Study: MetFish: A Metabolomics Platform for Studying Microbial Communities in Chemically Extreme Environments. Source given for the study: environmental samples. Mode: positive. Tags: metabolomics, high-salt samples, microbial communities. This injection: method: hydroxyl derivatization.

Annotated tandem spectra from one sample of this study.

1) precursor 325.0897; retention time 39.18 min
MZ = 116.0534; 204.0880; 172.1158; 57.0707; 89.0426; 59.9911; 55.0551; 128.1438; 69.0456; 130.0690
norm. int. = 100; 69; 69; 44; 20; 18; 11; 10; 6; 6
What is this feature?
No annotation.

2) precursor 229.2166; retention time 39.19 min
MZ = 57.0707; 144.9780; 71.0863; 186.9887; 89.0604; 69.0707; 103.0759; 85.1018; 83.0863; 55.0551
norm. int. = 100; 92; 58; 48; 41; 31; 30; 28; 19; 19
ion = C4H9+ (loss of C10H20O2); -; C5H11+ (loss of C9H18O2); -; -; C5H9+ (loss of C9H20O2); C5H11O2+ (loss of C9H18); C6H13+ (loss of C8H16O2); C6H11+ (loss of C8H18O2); C4H7+ (loss of C10H22O2)
Annotation?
C14H29O2+; most likely C14H28O2 as [M+H]+. No structure assigned. Likely class: Fatty Acyls. (p = 0.98).
Structure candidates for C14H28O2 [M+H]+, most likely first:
  Myristic acid, CCCCCCCCCCCCCC(=O)O (29%)
  7,11-dimethyldodecanoic acid, CC(C)CCCC(C)CCCCCC(=O)O (5%)
  none of these (66%)

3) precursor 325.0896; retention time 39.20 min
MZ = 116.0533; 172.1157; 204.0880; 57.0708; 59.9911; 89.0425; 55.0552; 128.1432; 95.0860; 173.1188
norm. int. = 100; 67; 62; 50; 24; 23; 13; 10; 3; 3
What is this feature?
No annotation.

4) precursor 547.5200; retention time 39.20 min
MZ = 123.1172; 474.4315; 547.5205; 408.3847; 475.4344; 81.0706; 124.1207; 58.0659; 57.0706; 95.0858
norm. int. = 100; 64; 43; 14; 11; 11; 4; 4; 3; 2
ion = C9H15+; C31H56NO2+ (loss of C4H11N); C35H67N2O2+ precursor; C26H50NO2+ (loss of C9H17N); -; C6H9+; -; -; -; -
Identity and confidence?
Composition C35H67N2O2+; not identified further. (p = 0.93)

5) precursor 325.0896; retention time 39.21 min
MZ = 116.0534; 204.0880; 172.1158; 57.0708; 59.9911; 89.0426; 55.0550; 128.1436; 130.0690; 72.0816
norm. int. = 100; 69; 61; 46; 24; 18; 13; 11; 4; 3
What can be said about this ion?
Unknown.

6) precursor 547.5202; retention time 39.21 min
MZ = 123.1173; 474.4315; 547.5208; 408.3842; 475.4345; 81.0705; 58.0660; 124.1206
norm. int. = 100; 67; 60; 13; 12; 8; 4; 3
ion = C9H15+; C31H56NO2+ (loss of C4H11N); C35H67N2O2+ precursor; C26H50NO2+ (loss of C9H17N); -; C6H9+; -; -
Identity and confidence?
Composition C35H67N2O2+; not identified further. (p = 0.93)

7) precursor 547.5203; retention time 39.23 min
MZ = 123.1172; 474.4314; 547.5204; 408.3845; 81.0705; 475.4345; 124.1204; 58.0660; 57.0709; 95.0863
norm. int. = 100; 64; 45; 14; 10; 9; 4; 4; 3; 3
ion = C9H15+; C31H56NO2+ (loss of C4H11N); C35H67N2O2+ precursor; C26H50NO2+ (loss of C9H17N); C6H9+; -; -; C3H8N+; -; -
Best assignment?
Composition C35H67N2O2+; not identified further. (p = 0.93)

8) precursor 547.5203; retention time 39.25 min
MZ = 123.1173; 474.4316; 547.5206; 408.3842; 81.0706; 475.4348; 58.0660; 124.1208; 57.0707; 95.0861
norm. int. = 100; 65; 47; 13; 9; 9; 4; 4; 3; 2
ion = C9H15+; C31H56NO2+ (loss of C4H11N); C35H67N2O2+ precursor; C26H50NO2+ (loss of C9H17N); C6H9+; -; C3H8N+; -; -; -
What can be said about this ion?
Composition C35H67N2O2+; not identified further. (p = 0.93)

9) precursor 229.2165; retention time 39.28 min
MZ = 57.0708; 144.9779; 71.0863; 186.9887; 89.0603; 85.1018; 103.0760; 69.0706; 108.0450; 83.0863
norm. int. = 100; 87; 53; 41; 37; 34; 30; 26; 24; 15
ion = C4H9+ (loss of C10H20O2); -; C5H11+ (loss of C9H18O2); -; -; C6H13+ (loss of C8H16O2); C5H11O2+ (loss of C9H18); C5H9+ (loss of C9H20O2); -; C6H11+ (loss of C8H18O2)
Annotation?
C14H29O2+; most likely C14H28O2 as [M+H]+. No structure assigned. Likely class: Fatty Acyls. (p = 0.98).
Structure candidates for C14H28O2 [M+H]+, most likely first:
  Myristic acid, CCCCCCCCCCCCCC(=O)O (29%)
  7,11-dimethyldodecanoic acid, CC(C)CCCC(C)CCCCCC(=O)O (5%)
  none of these (66%)

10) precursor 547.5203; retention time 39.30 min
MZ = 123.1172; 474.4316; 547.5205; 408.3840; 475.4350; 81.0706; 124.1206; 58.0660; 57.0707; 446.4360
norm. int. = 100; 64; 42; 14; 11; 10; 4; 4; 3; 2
ion = C9H15+; C31H56NO2+ (loss of C4H11N); C35H67N2O2+ precursor; -; -; C6H9+; -; -; -; -
Annotation?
C35H67N2O2+; most likely C35H66N2O2 as [M+H]+. No structure assigned. (p = 0.93).
Structure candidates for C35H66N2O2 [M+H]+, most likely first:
  CCCCCCCCCCCCCCCCCCCCCCC1CC(=O)N(C2CC(C)(C)NC(C)(C)C2)C1=O (in silico) (18%)
  CCCCCCCCCCCCCCCCC(C)C(C)CC1C(=O)N(C2CC(C)(C)NC(C)(C)C2)C(=O)C1C (5%)
  CCCCCCCCCCCCCCCCCCC(C)CC1C(=O)N(C2CC(C)(C)NC(C)(C)C2)C(=O)C1C (4%)
  none of these (73%)

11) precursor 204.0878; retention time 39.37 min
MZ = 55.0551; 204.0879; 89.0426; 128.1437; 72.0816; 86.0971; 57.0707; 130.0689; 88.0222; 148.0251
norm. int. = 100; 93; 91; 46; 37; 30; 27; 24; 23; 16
ion = C4H7+ (loss of C5H11NS2); C9H18NS2+ precursor; C4H9S+ (loss of C5H9NS); C8H18N+ (loss of CS2); C4H10N+ (loss of C5H8S2); C5H12N+ (loss of C4H6S2); C4H9+ (loss of C5H9NS2); C6H12NS+ (loss of C3H6S); C3H6NS+ (loss of C6H12S); C5H10NS2+ (loss of C4H8)
Identity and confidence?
Composition C9H18NS2+; not identified further. (p = 0.94)

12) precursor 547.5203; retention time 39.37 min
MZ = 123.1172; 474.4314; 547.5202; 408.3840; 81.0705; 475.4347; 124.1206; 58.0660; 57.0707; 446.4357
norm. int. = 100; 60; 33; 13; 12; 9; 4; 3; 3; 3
ion = C9H15+; C31H56NO2+ (loss of C4H11N); C35H67N2O2+ precursor; -; C6H9+; -; -; -; -; -
What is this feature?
C35H67N2O2+; most likely C35H66N2O2 as [M+H]+. No structure assigned. (p = 0.93).
Structure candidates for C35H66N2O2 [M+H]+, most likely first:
  CCCCCCCCCCCCCCCCCCCCCCC1CC(=O)N(C2CC(C)(C)NC(C)(C)C2)C1=O (in silico) (18%)
  CCCCCCCCCCCCCCCCC(C)C(C)CC1C(=O)N(C2CC(C)(C)NC(C)(C)C2)C(=O)C1C (5%)
  CCCCCCCCCCCCCCCCCCC(C)CC1C(=O)N(C2CC(C)(C)NC(C)(C)C2)C(=O)C1C (4%)
  none of these (73%)
